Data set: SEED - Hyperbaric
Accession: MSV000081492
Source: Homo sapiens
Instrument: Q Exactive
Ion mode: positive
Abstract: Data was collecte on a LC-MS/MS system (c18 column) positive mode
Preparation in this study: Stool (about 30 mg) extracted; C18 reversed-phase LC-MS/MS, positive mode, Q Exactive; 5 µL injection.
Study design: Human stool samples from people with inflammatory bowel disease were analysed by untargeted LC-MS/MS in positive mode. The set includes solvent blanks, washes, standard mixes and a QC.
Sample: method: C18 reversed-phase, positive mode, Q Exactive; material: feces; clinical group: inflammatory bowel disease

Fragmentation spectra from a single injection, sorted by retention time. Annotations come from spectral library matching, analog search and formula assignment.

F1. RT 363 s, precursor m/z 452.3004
55.0547 9 C4H7+
57.0703 11 C4H9+
69.0702 19 C5H9+
71.0858 12 C5H11+
81.0699 21 C6H9+
83.0857 17 C6H11+
95.0855 24 C7H11+
97.1013 17 C7H13+
109.1013 14 C8H13+
119.0854 8 C9H11+
121.1013 7 C9H13+
133.1007 8 C10H13+
136.0393 100 C7H6NO2+
147.1167 9 C11H15+
154.0499 38 C7H8NO3+
245.2270 8 C18H29+
263.2358 7
416.2791 18 C25H38NO4+ loss of 2 H2O
Best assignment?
C25H42NO6+; most likely C25H41NO6 as [M+H]+. No structure assigned. Class: Benzene and substituted derivatives. Confidence 0.99.
Possible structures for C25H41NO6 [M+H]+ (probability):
CCCCCCCCC(O)C(O)CCCCCCCC(=O)Nc1ccc(O)c(C(=O)O)c1 (in silico) 0.17
something else 0.83

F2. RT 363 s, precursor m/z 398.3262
60.0812 12 C3H10N+
85.0285 100 C4H5O2+
339.2538 6 C20H35O4+ loss of C3H9N
398.3265 48 C23H44NO4+ precursor
Annotation?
Ion formula C23H44NO4+; adduct and structure open. Class: Fatty Acyls. Confidence 1.00.

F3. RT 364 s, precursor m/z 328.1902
57.0704 9 C4H9+
68.0624 6
103.0542 12 C8H7+
107.0855 6 C8H11+
131.0491 100 C9H7O+ loss of C11H19NO2
132.0527 4
135.0440 6 C8H7O2+ loss of C12H19NO
161.0598 61 C10H9O2+ loss of C10H17NO
167.1306 15
227.1068 7 C15H15O2+ loss of C5H11NO
229.1224 6 C15H17O2+ loss of C5H9NO
255.1015 4 C16H15O3+ loss of C4H11N
328.1906 35 C20H26NO3+ precursor
What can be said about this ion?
Ion formula C20H26NO3+; adduct and structure open. Confidence 1.00.

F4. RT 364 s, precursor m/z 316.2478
57.0703 5 C4H9+
69.0703 10 C5H9+
76.0395 100 C2H6NO2+
81.0699 14 C6H9+
83.0856 7 C6H11+
97.1009 11 C7H13+
109.1010 5 C8H13+
121.1013 5 C9H13+ loss of C8H21NO4
123.1168 6 C9H15+ loss of C8H19NO4
135.1169 5 C10H15+ loss of C7H19NO4
205.1950 5 C15H25+ loss of C2H9NO4
223.2058 4 C15H27O+ loss of C2H7NO3
298.2378 18 C17H32NO3+ loss of H2O
What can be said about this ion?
Level 3: related to the [M+H]+ ion of 3-hydroxytetradecanoyl glycine, CCCCCCCCCCCC(O)CC(=O)NCC(=O)O, with +CH2 (+14.0157 Da). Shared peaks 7, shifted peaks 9. So [M+H]+ of C17H33NO4. Probably one more CH2 (methylated form or homolog); the site is not known. The formula is firmer than the structure.

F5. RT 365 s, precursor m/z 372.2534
57.0703 9 C4H9+
67.0544 11 C5H7+
90.9766 51
95.0855 19 C7H11+
107.0492 21 C7H7O+
107.0853 9 C8H11+
123.0440 100 C7H7O2+
131.0490 9 C9H7O+
133.0644 9 C9H9O+
137.0232 22 C7H5O3+
149.0599 33 C9H9O2+
163.0754 24 C10H11O2+
175.0755 13 C11H11O2+ loss of C12H23NO
177.1270 9 C12H17O+ loss of C11H17NO2
250.2160 10 C16H28NO+ loss of C7H6O2
271.1680 15
299.1637 9 C19H23O3+ loss of C4H11N
372.2533 94 C23H34NO3+ precursor
Best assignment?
C23H34NO3+; most likely C23H33NO3 as [M+H]+. No structure assigned. Class: Phenols. Confidence 0.97.
Possible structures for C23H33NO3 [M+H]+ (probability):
CC(C)CNC(=O)C=CC=CCCCCCCC=Cc1ccc(O)c(O)c1 (in silico) 0.18
CC(C)CNC(=O)C=CCCCCCCCC=Cc1ccc2c(c1)OCO2 0.03
something else 0.79

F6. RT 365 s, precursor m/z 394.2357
95.0491 17 C6H7O+
99.0439 31 C5H7O2+
125.0598 13 C7H9O2+
126.0220 5
127.0755 6 C7H11O2+
155.0703 83 C8H11O3+
394.2355 100 C23H33NNaO3+ precursor
Identity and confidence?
C23H33NNaO3+; most likely C23H33NO3 as [M+Na]+. No structure assigned. This ion alone may not settle the call. Confidence 0.91.

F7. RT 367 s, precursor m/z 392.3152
71.0859 5 C5H11+
90.9766 4
121.0648 100 C8H9O+
138.0913 36 C8H12NO+
149.0234 22 C8H5O3+
150.0267 4
311.1890 11
329.1991 11
374.3053 49 C24H40NO2+ loss of H2O
375.3095 7
Identity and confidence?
C24H42NO3+; most likely C24H41NO3 as [M+H]+. No structure assigned. Class: Phenols. Confidence 0.84.

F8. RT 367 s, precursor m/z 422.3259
60.0813 9 C3H10N+
67.0546 4 C5H7+
81.0700 8 C6H9+
85.0285 100 C4H5O2+
95.0858 7 C7H11+
121.1013 7 C9H13+
165.0907 13 C10H13O2+
387.2529 12
422.3270 39 C25H44NO4+ precursor
What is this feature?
Ion formula C25H44NO4+; adduct and structure open. Class: Fatty Acyls. Confidence 1.00.

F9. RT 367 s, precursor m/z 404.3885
58.0657 14 C3H8N+
90.9764 4
91.0543 38 C7H7+
99.0804 2 C6H11O+
103.0126 2
109.1009 4 C8H13+
130.0583 2
136.0398 4
165.0911 13
203.1061 3
209.1259 2
261.9723 3
298.9395 3
312.3259 21 C20H42NO+ loss of C7H8
404.3887 100 C27H50NO+ precursor
What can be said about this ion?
C27H50NO+; most likely C27H50NO as [M]+. No structure assigned. Class: Benzene and substituted derivatives. Confidence 0.94.
Possible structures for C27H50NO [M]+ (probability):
C[N+](C)(CCCCCCCCCCCCCCCCCCO)Cc1ccccc1 (in silico) 0.22
something else 0.78

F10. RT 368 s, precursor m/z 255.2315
57.0704 99 C4H9+ loss of C12H22O2
69.0702 97 C5H9+ loss of C11H22O2
71.0858 82 C5H11+ loss of C11H20O2
81.0700 70 C6H9+ loss of C10H22O2
83.0856 100 C6H11+ loss of C10H20O2
85.1012 42 C6H13+ loss of C10H18O2
93.0699 40 C7H9+ loss of C9H22O2
95.0855 60 C7H11+ loss of C9H20O2
97.0648 40 C6H9O+ loss of C10H22O
97.1012 84 C7H13+ loss of C9H18O2
107.0856 48 C8H11+ loss of C8H20O2
109.1013 42 C8H13+ loss of C8H18O2
121.1011 61 C9H13+ loss of C7H18O2
135.1168 69 C10H15+ loss of C6H16O2
149.1325 62
163.1482 39
219.2109 77 C16H27+ loss of 2 H2O
237.2215 39 C16H29O+ loss of H2O
What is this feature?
Ion formula C16H31O2+; adduct and structure open. Class: Fatty Acyls. Confidence 1.00.

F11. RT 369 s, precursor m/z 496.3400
86.0964 9 C5H12N+
165.0912 21 C10H13O2+
184.0733 100 C5H15NO4P+
213.1633 4 C16H21+
337.2538 4
355.2634 72
356.2664 10
373.2754 7
What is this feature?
lysophosphatidylcholine; LPC 16:0; C24H50NO7P; [M+H]+.

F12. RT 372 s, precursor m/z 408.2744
57.0704 7 C4H9+
69.0702 10 C5H9+
81.0702 7 C6H9+
83.0858 20 C6H11+
85.1015 5 C6H13+
90.9768 25
93.0700 6 C7H9+
95.0857 20 C7H11+
97.1014 18 C7H13+
107.0860 5 C8H11+
136.0393 100 C7H6NO2+
149.1332 7 C11H17+
154.0499 94 C7H8NO3+
219.2115 7 C16H27+ loss of C7H11NO5
237.2206 5 C16H29O+ loss of C7H9NO4
264.1221 6 C14H18NO4+ loss of C9H20O
390.2638 65 C23H36NO4+ loss of H2O
391.2661 7
Identity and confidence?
Ion formula C23H38NO5+; adduct and structure open. Class: Benzene and substituted derivatives. Confidence 1.00.

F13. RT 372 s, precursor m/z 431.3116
60.0449 15 C2H6NO+
81.0700 8 C6H9+
88.0394 6 C3H6NO2+
90.9767 56
95.0855 7 C7H11+
97.1012 7 C7H13+
106.0499 55 C3H8NO3+
116.0341 13 C4H6NO3+
145.0608 100 C5H9N2O3+
158.9642 38
163.0714 10 C5H11N2O4+
226.9516 29
233.2261 8 C17H29+ loss of C5H14N2O6
280.2631 17 C18H34NO+ loss of C4H9NO5
298.2734 26 C18H36NO2+ loss of C4H7NO4
326.2689 27 C19H36NO3+ loss of C3H7NO3
395.2900 12 C22H39N2O4+ loss of 2 H2O
413.3018 24 C22H41N2O5+ loss of H2O
Best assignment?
C22H43N2O6+; most likely C22H42N2O6 as [M+H]+. No structure assigned. Class: Carboxylic acids and derivatives. Confidence 0.99.
Possible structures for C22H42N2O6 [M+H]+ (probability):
N-3-hydroxy-13-methyl-hexadecanoyl glycyl-serine, CC(C)CCCCCCCCCCCC(O)CC(=O)NCC(=O)NC(CO)C(=O)O 0.30
CCCCCCCCCCCCCCC(O)CC(=O)NCC(=O)NC(CO)C(=O)O (in silico) 0.03
CCCC(C)CCCCCCCCCC(O)CC(=O)NCC(=O)NC(CO)C(=O)O 0.03
something else 0.64

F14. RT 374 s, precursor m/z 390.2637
55.0547 15 C4H7+
57.0703 21 C4H9+
69.0702 34 C5H9+
81.0700 22 C6H9+
83.0856 35 C6H11+
95.0855 19 C7H11+
97.1012 23 C7H13+
109.1012 11 C8H13+
121.1011 13 C9H13+
135.1168 15 C10H15+
136.0393 97 C7H6NO2+
152.0343 28 C7H6NO3+
154.0498 51 C7H8NO3+
236.0916 11 C12H14NO4+ loss of C11H22
250.1073 13 C13H16NO4+ loss of C10H20
264.1230 12 C14H18NO4+ loss of C9H18
372.2534 12 C23H34NO3+ loss of H2O
390.2638 100 C23H36NO4+ precursor
What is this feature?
Ion formula C23H36NO4+; adduct and structure open. Class: Benzene and substituted derivatives. Confidence 1.00.

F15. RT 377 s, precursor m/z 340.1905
69.0702 11 C5H9+
84.0807 9 C5H10N+
86.0965 12 C5H12N+
112.0757 94 C6H10NO+
131.0491 52 C9H7O+
138.0914 13 C8H12NO+
161.0599 38 C10H9O2+ loss of C11H17NO
164.1070 4 C10H14NO+ loss of C11H12O2
179.1303 60 C11H17NO+•
227.1068 6 C15H15O2+ loss of C6H11NO
340.1908 100 C21H26NO3+ precursor
Which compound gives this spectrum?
Ion formula C21H26NO3+; adduct and structure open. Class: Benzodioxoles. Confidence 0.99.

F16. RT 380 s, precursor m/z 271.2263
57.0704 27 C4H9+
67.0545 17 C5H7+
69.0702 35 C5H9+
73.0650 16
81.0700 31 C6H9+ loss of C10H22O3
83.0857 30 C6H11+ loss of C10H20O3
85.1013 80 C6H13+ loss of C10H18O3
95.0855 50 C7H11+ loss of C9H20O3
97.1012 43 C7H13+ loss of C9H18O3
107.0856 22
109.1013 27 C8H13+ loss of C8H18O3
111.1167 23 C8H15+ loss of C8H16O3
113.0961 100 C7H13O+ loss of C9H18O2
123.1169 22 C9H15+ loss of C7H16O3
133.1014 17 C10H13+ loss of C6H18O3
217.1952 25 C16H25+ loss of 3 H2O
235.2052 15 C16H27O+ loss of 2 H2O
271.2247 36 C16H31O3+ precursor
Annotation?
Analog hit: 9,10-Dihydroxystearic acid | CCCCCCCCC(O)C(O)CCCCCCCC(=O)O | [M+H-H2O]+ | delta -28.0313 | -C2H4. 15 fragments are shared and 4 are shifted. Ion formula C16H31O3+. The link is tentative.

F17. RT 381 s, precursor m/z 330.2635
55.0547 5 C4H7+
57.0704 6 C4H9+
69.0702 7 C5H9+
76.0395 100 C2H6NO2+
81.0700 9 C6H9+
83.0856 10 C6H11+
90.9767 12
95.0854 8 C7H11+
97.1010 8 C7H13+
109.1011 7 C8H13+
121.1010 11 C9H13+
123.1169 5 C9H15+
135.1168 8 C10H15+ loss of C8H21NO4
149.1324 5 C11H17+ loss of C7H19NO4
163.1478 6 C12H19+ loss of C6H17NO4
219.2117 7 C16H27+ loss of C2H9NO4
220.9347 5
312.2524 22 C18H34NO3+ loss of H2O
What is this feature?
Level 2: 3-hydroxyhexadecanoyl glycine | C18H35NO4 | [M+H]+ | CCCCCCCCCCCCCC(O)CC(=O)NCC(=O)O Chain, branch and double-bond positions are not determined.

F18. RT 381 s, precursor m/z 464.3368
81.0700 4 C6H9+
95.0857 4 C7H11+
136.0756 85 C8H10NO+
165.0547 52 C9H9O3+
182.0812 100 C9H12NO3+
Annotation?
C27H46NO5+; most likely C27H45NO5 as [M+H]+. No structure assigned. Class: Carboxylic acids and derivatives. Confidence 0.99.

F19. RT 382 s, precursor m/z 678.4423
57.0704 38 C4H9+
59.0496 7 C3H7O+
71.0857 5 C5H11+
73.0286 7 C3H5O2+
87.0442 54 C4H7O2+
89.0598 42 C4H9O2+
102.0676 5
103.0390 100 C4H7O3+
121.0648 16 C8H9O+
131.0701 12 C6H11O3+
133.0860 25 C6H13O3+
147.0655 12 C6H11O4+
147.0804 8 C10H11O+
165.0908 7 C10H13O2+
175.0965 10 C8H15O4+
177.1117 6 C8H17O4+
233.1897 13 C16H25O+
277.2162 18 C18H29O2+
Best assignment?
C34H64NO12+; most likely C34H60O12 as [M+NH4]+. No structure assigned. Confidence 0.97.
Possible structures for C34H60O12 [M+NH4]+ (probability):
CC(C)(C)CC(C)(C)c1ccc(OCCOCCOCCOCCOCCOCCOCCOCCOCCOCC(=O)O)cc1 (in silico) 0.13
CCCCCCCCc1ccc(OCCOCCOCCOCCOCCOCCOCCOCCOCCOCC(=O)O)cc1 0.09
something else 0.78

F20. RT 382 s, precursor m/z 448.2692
69.0702 7 C5H9+
109.1009 6 C8H13+
272.1277 28 C16H18NO3+ loss of C9H20O3
290.1381 87 C16H20NO4+ loss of C9H18O2
291.1406 6
308.1485 100 C16H22NO5+ loss of C9H16O
309.1517 8
412.2475 7 C25H34NO4+ loss of 2 H2O
430.2610 12
448.2693 92 C25H38NO6+ precursor
What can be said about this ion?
Level 4: C25H37NO6 | [M+H]+.

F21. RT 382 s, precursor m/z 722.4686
57.0704 27 C4H9+
71.0858 10 C5H11+
73.0285 11 C3H5O2+
80.0547 7
87.0441 61 C4H7O2+
89.0597 79 C4H9O2+
102.0677 8
103.0389 100 C4H7O3+
121.0648 21 C8H9O+
131.0703 20 C6H11O3+
133.0862 55 C6H13O3+
147.0804 6 C10H11O+
165.0912 18 C10H13O2+
177.1123 9 C8H17O4+
233.1905 24 C16H25O+
277.2150 21
431.8045 7
538.8522 5
Identity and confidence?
C36H68NO13+; most likely C36H64O13 as [M+NH4]+. No structure assigned. Confidence 0.96.
Possible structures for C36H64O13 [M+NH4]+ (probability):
CC(C)(C)CC(C)(C)c1ccc(OCCOCCOCCOCCOCCOCCOCCOCCOCCOCCOCC(=O)O)cc1 0.49
CCCCCCCCc1ccc(OCCOCCOCCOCCOCCOCCOCCOCCOCCOCCOCC(=O)O)cc1 0.27
something else 0.24

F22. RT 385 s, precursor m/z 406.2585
57.0703 8 C4H9+
69.0702 13 C5H9+
81.0700 12 C6H9+
83.0857 12 C6H11+
85.1012 27 C6H13+
95.0855 17 C7H11+
97.1012 12 C7H13+
107.0855 6 C8H11+
109.1012 9 C8H13+
111.1169 6 C8H15+
113.0960 26 C7H13O+
133.1012 7 C10H13+
136.0393 100 C7H6NO2+
154.0499 30 C7H8NO3+
217.1952 10 C16H25+ loss of C7H11NO5
235.2059 6 C16H27O+ loss of C7H9NO4
271.2263 14 C16H31O3+ loss of C7H5NO2
388.2483 15 C23H34NO4+ loss of H2O
Identity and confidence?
C23H36NO5+; most likely C23H35NO5 as [M+H]+. No structure assigned. Confidence 0.82.

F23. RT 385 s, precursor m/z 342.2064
69.0701 12 C5H9+
84.0809 6 C5H10N+
86.0965 90 C5H12N+
98.0964 10 C6H12N+
105.0335 42
112.0753 27 C6H10NO+
135.0440 99 C8H7O2+
161.0595 15 C10H9O2+ loss of C11H19NO
163.0754 64
199.1118 6 C14H15O+ loss of C7H13NO2
202.0834 10
220.1699 5 C14H22NO+ loss of C7H6O2
229.1222 54 C15H17O2+ loss of C6H11NO
342.2064 100 C21H28NO3+ precursor
Best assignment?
Formula C21H27NO3, ion [M+H]+. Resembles Pipernonaline (N1(C(=O)C=CCCCCC=Cc2ccc3c(c2)OCO3)CCCCC1) but not peak for peak; possibly an isomer.

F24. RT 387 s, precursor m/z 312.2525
55.0547 12 C4H7+
67.0544 11 C5H7+
69.0701 10 C5H9+
81.0698 26 C6H9+
95.0854 12 C7H11+
97.1011 16 C7H13+
107.9669 5
125.0959 6 C8H13O+ loss of C10H21NO2
192.9099 6
248.9005 12
266.9101 11
294.2422 100 C18H32NO2+ loss of H2O
295.2458 13
Which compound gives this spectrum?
Ion formula C18H34NO3+; adduct and structure open. Confidence 0.99.

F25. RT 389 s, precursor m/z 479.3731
81.0699 6 C6H9+
89.0597 10
95.0854 6 C7H11+
133.0858 5
165.0910 100 C10H13O2+
166.0939 5
205.1219 9 C13H17O2+
343.2206 14
387.2901 7
Which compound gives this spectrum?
C29H51O5+; most likely C29H50O5 as [M+H]+. No structure assigned. Class: Prenol lipids. Confidence 0.95.
Possible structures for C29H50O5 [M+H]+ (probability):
Cc1c(C)c2c(c(C)c1O)CCC(C)(CCCC(C)CCCC(C)(O)CCC(O)C(C)(C)O)O2 0.28
Cc1c(C)c2c(c(C)c1O)CCC(C)(CCCC(CO)CCCC(CO)CCCC(C)CO)O2 0.08
CCC(O)C(O)CCC(C)(O)CCCC(C)CCCC1(C)CCc2c(C)c(O)c(C)c(C)c2O1 0.07
something else 0.57

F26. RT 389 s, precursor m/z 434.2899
55.0547 22 C4H7+
67.0545 22 C5H7+
69.0702 50 C5H9+
81.0700 45 C6H9+
83.0857 33 C6H11+
95.0855 48 C7H11+
97.1012 25 C7H13+
109.1013 31 C8H13+
123.1167 16 C9H15+
136.0393 100 C7H6NO2+
152.0340 21 C7H6NO3+
154.0499 76 C7H8NO3+
245.2267 15 C18H29+ loss of C7H11NO5
250.1067 14 C13H16NO4+ loss of C12H24O
263.2366 19 C18H31O+ loss of C7H9NO4
264.1220 13 C14H18NO4+ loss of C11H22O
278.1381 14 C15H20NO4+ loss of C10H20O
416.2798 63 C25H38NO4+ loss of H2O
What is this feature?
Ion formula C25H40NO5+; adduct and structure open. Class: Benzene and substituted derivatives. Confidence 1.00.

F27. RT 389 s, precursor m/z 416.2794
55.0547 25 C4H7+
57.0703 13 C4H9+
67.0546 20 C5H7+
69.0702 47 C5H9+
81.0701 52 C6H9+
83.0857 33 C6H11+
95.0856 50 C7H11+
97.1013 27 C7H13+
109.1012 38 C8H13+
121.1013 13 C9H13+
123.1169 18 C9H15+
136.0393 100 C7H6NO2+
152.0342 21 C7H6NO3+
154.0499 66 C7H8NO3+
236.0921 15 C12H14NO4+ loss of C13H24
250.1074 12 C13H16NO4+ loss of C12H22
264.1232 14 C14H18NO4+ loss of C11H20
416.2780 41 C25H38NO4+ precursor
Best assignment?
Ion formula C25H38NO4+; adduct and structure open. Class: Benzene and substituted derivatives. Confidence 0.99.

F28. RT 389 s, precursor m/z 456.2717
57.0703 8 C4H9+
71.0856 3 C5H11+
73.0286 2 C3H5O2+
81.0698 3 C6H9+
89.0597 29
102.0675 2
109.1008 2 C8H13+
119.0848 2 C9H11+
133.0862 12
135.1166 3 C10H15+
165.0910 13 C10H13O2+
172.9428 3
177.1127 8
199.1249 2
205.1226 2 C13H17O2+
369.1629 3
438.2608 13 C25H37NNaO4+ loss of H2O
456.2721 100 C25H39NNaO5+ precursor
Which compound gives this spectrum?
C25H39NNaO5+; most likely C25H39NO5 as [M+Na]+. No structure assigned. Class: Benzene and substituted derivatives. This ion alone may not settle the call. Confidence 0.92.

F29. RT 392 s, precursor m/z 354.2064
55.0547 7 C4H7+
70.0654 9 C4H8N+
72.0811 52 C4H10N+
84.0810 7 C5H10N+
90.9766 4
91.0542 7 C7H7+
98.0600 67 C5H8NO+
103.0754 9 C5H11O2+
126.0915 7 C7H12NO+
131.0492 9 C9H7O+
133.1012 11 C10H13+
135.0440 100 C8H7O2+
173.0597 7 C11H9O2+ loss of C11H19NO
215.1063 7 C14H15O2+ loss of C8H13NO
232.1697 6 C15H22NO+ loss of C7H6O2
255.1376 12 C17H19O2+ loss of C5H9NO
308.8996 6
354.2067 35 C22H28NO3+ precursor
Identity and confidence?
Ion formula C22H28NO3+; adduct and structure open. Class: Benzodioxoles. Confidence 1.00.
